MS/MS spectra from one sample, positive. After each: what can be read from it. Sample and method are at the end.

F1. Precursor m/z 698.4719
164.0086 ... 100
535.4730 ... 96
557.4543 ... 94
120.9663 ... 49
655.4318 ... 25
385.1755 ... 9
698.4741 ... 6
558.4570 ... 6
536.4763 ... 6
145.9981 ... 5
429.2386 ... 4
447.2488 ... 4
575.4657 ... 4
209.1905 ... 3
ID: C36H70NNaO8P+; most likely C36H70NO8P as [M+Na]+. No structure assigned. (p = 0.99). Eluted at 1075 s.
Peaks:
m/z 698.4741 precursor
m/z 655.4318 C34H65NaO8P+
m/z 557.4543 C34H62NaO4+
m/z 535.4730 C34H63O4+
m/z 385.1755 C17H31NaO6P+
m/z 164.0086 C2H8NNaO4P+
m/z 145.9981 C2H6NNaO3P+

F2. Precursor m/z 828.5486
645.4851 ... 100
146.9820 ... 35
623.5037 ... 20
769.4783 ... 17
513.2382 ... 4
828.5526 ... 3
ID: C46H80NNaO8P+; most likely C46H80NO8P as [M+Na]+. No structure assigned. (p = 0.98). Eluted at 1090 s.
Peaks:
m/z 828.5526 precursor
m/z 769.4783 C43H71NaO8P+
m/z 513.2382 C27H39NaO6P+
m/z 146.9820 C2H5NaO4P+

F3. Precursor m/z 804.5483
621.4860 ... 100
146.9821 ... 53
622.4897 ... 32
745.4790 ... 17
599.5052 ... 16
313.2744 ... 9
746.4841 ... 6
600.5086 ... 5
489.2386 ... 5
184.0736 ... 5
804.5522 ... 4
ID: C44H80NNaO8P+; most likely C44H80NO8P as [M+Na]+. No structure assigned. (p = 0.94). Eluted at 1111 s.
Peaks:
m/z 804.5522 precursor
m/z 745.4790 C41H71NaO8P+
m/z 599.5052 C39H67O4+
m/z 489.2386 C25H39NaO6P+
m/z 313.2744 C19H37O3+
m/z 146.9821 C2H5NaO4P+

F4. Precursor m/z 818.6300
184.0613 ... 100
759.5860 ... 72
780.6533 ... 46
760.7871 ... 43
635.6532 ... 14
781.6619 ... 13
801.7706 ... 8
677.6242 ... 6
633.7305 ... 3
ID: Unassigned. Eluted at 1139 s.

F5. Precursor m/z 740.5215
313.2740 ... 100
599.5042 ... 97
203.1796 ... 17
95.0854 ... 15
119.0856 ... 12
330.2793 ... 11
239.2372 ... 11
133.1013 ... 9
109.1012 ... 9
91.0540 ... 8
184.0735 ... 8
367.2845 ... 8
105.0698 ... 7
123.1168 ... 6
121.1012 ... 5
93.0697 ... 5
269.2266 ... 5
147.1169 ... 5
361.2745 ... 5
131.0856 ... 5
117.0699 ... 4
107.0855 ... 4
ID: Ion formula C41H75NO8P+; adduct and structure open. Class: Glycerophospholipids. (p = 1.00). Eluted at 1144 s.
Peaks:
m/z 599.5042 C39H67O4+
m/z 367.2845 C22H39O4+
m/z 361.2745 C23H37O3+
m/z 330.2793 C22H36NO+
m/z 313.2740 C19H37O3+
m/z 269.2266 C20H29+
m/z 239.2372 C16H31O+
m/z 203.1796 C15H23+
m/z 184.0735 C5H15NO4P+
m/z 147.1169 C11H15+
m/z 133.1013 C10H13+
m/z 131.0856 C10H11+
m/z 123.1168 C9H15+
m/z 121.1012 C9H13+
m/z 119.0856 C9H11+
m/z 117.0699 C9H9+
m/z 109.1012 C8H13+
m/z 107.0855 C8H11+
m/z 105.0698 C8H9+
m/z 95.0854 C7H11+
m/z 93.0697 C7H9+
m/z 91.0540 C7H7+

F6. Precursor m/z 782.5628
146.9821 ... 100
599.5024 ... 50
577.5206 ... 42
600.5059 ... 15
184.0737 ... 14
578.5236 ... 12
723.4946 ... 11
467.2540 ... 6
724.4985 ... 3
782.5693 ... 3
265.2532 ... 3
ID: [M+Na]+ of PC 34:1, C42H82NO8P. (p = 0.96). Eluted at 1214 s.
Peaks:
m/z 782.5693 precursor
m/z 723.4946 C39H73NaO8P+
m/z 577.5206 C37H69O4+
m/z 467.2540 C23H41NaO6P+
m/z 146.9821 C2H5NaO4P+

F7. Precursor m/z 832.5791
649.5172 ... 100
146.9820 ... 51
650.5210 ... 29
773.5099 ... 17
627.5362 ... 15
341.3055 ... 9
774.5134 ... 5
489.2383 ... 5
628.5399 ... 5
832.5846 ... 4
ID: Ion formula C46H84NNaO8P+; adduct and structure open. (p = 0.91). Eluted at 1230 s.
Peaks:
m/z 832.5846 precursor
m/z 773.5099 C43H75NaO8P+
m/z 627.5362 C41H71O4+
m/z 489.2383 C25H39NaO6P+
m/z 341.3055 C21H41O3+
m/z 146.9820 C2H5NaO4P+

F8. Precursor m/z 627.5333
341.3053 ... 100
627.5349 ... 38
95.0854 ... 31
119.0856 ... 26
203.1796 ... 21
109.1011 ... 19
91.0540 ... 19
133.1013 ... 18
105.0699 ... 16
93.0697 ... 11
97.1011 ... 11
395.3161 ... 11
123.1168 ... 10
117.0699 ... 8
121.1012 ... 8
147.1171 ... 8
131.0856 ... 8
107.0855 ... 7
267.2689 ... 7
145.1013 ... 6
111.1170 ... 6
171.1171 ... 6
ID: C41H71O4+; most likely C41H72O5 as [M+H-H2O]+. No structure assigned. (p = 0.95). Eluted at 1258 s.
Peaks:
m/z 627.5349 precursor
m/z 395.3161 C24H43O4+
m/z 341.3053 C21H41O3+
m/z 267.2689 C18H35O+
m/z 203.1796 C15H23+
m/z 171.1171 C13H15+
m/z 147.1171 C11H15+
m/z 145.1013 C11H13+
m/z 133.1013 C10H13+
m/z 131.0856 C10H11+
m/z 123.1168 C9H15+
m/z 121.1012 C9H13+
m/z 119.0856 C9H11+
m/z 117.0699 C9H9+
m/z 111.1170 C8H15+
m/z 109.1011 C8H13+
m/z 107.0855 C8H11+
m/z 105.0699 C8H9+
m/z 97.1011 C7H13+
m/z 95.0854 C7H11+
m/z 93.0697 C7H9+
m/z 91.0540 C7H7+

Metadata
Organism: Homo sapiens
MS platform: LTQ Velos ETD
Method: LC-MS/MS lipidomics, positive mode
Material: blood plasma
Clinical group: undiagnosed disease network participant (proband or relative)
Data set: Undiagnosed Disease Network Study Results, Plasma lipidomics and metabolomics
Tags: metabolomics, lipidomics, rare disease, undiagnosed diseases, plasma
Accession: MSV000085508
